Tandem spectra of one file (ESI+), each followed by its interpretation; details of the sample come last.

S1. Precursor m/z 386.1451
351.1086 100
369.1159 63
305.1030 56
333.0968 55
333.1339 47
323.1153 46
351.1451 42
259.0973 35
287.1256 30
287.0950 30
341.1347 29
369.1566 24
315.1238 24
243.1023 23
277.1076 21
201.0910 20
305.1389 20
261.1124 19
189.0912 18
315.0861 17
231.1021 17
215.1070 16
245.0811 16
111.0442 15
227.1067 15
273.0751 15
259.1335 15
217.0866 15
Fragment formulas: 351.1086 C17H19O8+, 333.0968 C17H17O7+, 305.1030 C16H17O6+, 277.1076 C15H17O5+, 259.0973 C15H15O4+, 243.1023 C15H15O3+. Ion C17H24NO9+, likely [M+NH4]+ of C17H20O9; structure open. Observed at 2.9 min.

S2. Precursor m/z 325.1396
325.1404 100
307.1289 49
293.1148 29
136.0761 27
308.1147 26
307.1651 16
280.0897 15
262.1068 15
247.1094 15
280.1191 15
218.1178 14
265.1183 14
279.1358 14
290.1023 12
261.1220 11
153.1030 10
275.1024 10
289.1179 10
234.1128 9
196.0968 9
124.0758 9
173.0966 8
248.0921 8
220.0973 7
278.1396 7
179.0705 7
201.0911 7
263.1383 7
Fragment formulas: 307.1289 C15H19N2O5+, 280.1191 C14H18NO5+, 265.1183 C13H17N2O4+, 262.1068 C14H16NO4+, 218.1178 C13H16NO2+, 136.0761 C8H10NO+. The ion is C15H21N2O6+. Observed at 2.9 min.

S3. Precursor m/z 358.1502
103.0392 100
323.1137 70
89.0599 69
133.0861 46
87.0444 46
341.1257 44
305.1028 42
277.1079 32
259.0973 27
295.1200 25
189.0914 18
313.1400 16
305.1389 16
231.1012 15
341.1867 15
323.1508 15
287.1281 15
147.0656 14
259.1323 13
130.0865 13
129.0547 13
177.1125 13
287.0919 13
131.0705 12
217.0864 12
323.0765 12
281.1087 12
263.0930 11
Ion C16H24NO8+, likely [M+NH4]+ of C16H20O8; structure open. Observed at 3.0 min.

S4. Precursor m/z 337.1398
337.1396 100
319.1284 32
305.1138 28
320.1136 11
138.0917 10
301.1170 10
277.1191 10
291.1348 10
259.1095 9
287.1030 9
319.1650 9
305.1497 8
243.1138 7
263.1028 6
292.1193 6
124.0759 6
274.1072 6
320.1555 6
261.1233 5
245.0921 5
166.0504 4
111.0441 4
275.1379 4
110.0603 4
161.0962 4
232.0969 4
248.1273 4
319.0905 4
Fragment formulas: 320.1136 C16H18NO6+, 319.1284 C16H19N2O5+, 305.1138 C15H17N2O5+, 138.0917 C8H12NO+. The ion is C16H21N2O6+. Observed at 3.0 min.

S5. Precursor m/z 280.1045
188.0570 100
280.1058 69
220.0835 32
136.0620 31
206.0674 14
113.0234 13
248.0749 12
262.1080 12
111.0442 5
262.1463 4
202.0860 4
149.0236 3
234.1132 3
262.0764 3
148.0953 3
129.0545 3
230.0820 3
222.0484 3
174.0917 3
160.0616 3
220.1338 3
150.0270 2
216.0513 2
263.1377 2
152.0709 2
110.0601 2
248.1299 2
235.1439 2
Peaks explained: 220.0835 C9H10N5O2+, 206.0674 C8H8N5O2+, 188.0570 C8H6N5O+, 136.0620 C5H6N5+, 113.0234 C5H5O3+, 111.0442 C6H7O2+. Ion C11H14N5O4+, likely [M+H]+ of C11H13N5O4; structure open. Observed at 3.0 min.
Candidates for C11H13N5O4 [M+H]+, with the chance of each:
17% COC(=O)CC(Nc1ncnc2nc[nH]c12)C(=O)OC (in silico)
83% not listed

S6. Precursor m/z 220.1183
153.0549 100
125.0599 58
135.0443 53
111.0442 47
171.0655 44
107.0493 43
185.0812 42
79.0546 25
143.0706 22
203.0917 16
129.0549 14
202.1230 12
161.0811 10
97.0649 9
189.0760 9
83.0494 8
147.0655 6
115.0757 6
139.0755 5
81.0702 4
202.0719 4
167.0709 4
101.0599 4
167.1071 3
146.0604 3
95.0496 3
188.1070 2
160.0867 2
Fragments: 153.0549 C8H9O3+, 135.0443 C8H7O2+, 125.0599 C7H9O2+, 111.0442 C6H7O2+. Ion C9H18NO5+, likely [M+NH4]+ of C9H14O5; structure open. Observed at 3.0 min.

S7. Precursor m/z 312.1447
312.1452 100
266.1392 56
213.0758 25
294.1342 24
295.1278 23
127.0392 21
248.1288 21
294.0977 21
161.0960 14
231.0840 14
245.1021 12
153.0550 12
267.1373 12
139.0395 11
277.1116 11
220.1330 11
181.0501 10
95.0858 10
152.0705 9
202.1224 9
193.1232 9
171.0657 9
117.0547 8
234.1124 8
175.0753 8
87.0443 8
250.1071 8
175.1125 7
Peaks explained: 266.1392 C14H20NO4+, 213.0758 C10H13O5+. Ion C15H22NO6+, likely [M+H]+ of C15H21NO6; structure open. Observed at 3.1 min.

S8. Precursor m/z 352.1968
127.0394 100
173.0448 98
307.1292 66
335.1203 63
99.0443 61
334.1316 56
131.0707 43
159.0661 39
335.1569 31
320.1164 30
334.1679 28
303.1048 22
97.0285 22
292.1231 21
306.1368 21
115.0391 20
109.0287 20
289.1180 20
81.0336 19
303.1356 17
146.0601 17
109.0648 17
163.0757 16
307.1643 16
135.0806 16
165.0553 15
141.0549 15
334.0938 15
Fragment formulas: 173.0448 C7H9O5+, 127.0394 C6H7O3+. Ion C15H30NO8+, likely [M+NH4]+ of C15H26O8; structure open. Observed at 3.1 min.

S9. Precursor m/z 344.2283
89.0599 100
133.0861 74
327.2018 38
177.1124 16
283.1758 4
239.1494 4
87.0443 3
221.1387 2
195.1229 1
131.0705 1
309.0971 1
Peaks explained: 327.2018 C14H31O8+, 133.0861 C6H13O3+, 89.0599 C4H9O2+. [M+NH4]+ of C14H30O8: heptaethylene glycol, OCCOCCOCCOCCOCCOCCOCCO. Observed at 3.1 min.
Candidates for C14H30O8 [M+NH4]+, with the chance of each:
96% heptaethylene glycol, OCCOCCOCCOCCOCCOCCOCCO
4% not listed

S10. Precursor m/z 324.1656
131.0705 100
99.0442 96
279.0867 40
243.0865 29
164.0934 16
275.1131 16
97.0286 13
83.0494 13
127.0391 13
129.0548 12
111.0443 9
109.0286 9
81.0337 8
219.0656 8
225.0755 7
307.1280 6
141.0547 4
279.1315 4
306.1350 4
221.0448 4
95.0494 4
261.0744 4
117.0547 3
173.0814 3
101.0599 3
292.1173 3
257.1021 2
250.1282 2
Fragments: 275.1131 C12H19O7+, 243.0865 C11H15O6+, 131.0705 C6H11O3+, 99.0442 C5H7O2+. Ion C13H26NO8+, likely [M+NH4]+ of C13H22O8; structure open. Observed at 3.1 min.

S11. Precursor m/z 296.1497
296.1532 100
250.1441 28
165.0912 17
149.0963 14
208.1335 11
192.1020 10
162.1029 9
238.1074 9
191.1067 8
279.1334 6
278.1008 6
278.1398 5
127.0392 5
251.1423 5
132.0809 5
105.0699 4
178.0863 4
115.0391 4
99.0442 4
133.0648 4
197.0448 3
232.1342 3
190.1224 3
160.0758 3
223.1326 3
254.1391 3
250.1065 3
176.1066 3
No annotation. Observed at 3.1 min.

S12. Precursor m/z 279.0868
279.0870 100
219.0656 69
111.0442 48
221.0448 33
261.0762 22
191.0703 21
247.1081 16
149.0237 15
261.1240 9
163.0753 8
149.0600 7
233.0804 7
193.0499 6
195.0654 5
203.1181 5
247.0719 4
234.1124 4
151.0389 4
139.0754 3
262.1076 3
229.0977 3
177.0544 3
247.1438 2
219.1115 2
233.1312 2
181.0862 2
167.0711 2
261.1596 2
Assigned ions: 261.0762 C14H13O5+, 221.0448 C11H9O5+, 219.0656 C12H11O4+, 111.0442 C6H7O2+. The ion is C14H15O6+. Observed at 3.1 min.

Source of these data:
Source given for the study: Ocean Environmental Samples
Mass spectrometer: Q Exactive
Sample: method: Q Exactive
Project: 220420 EcoHABMBARI0421 EnvMetabOrbi
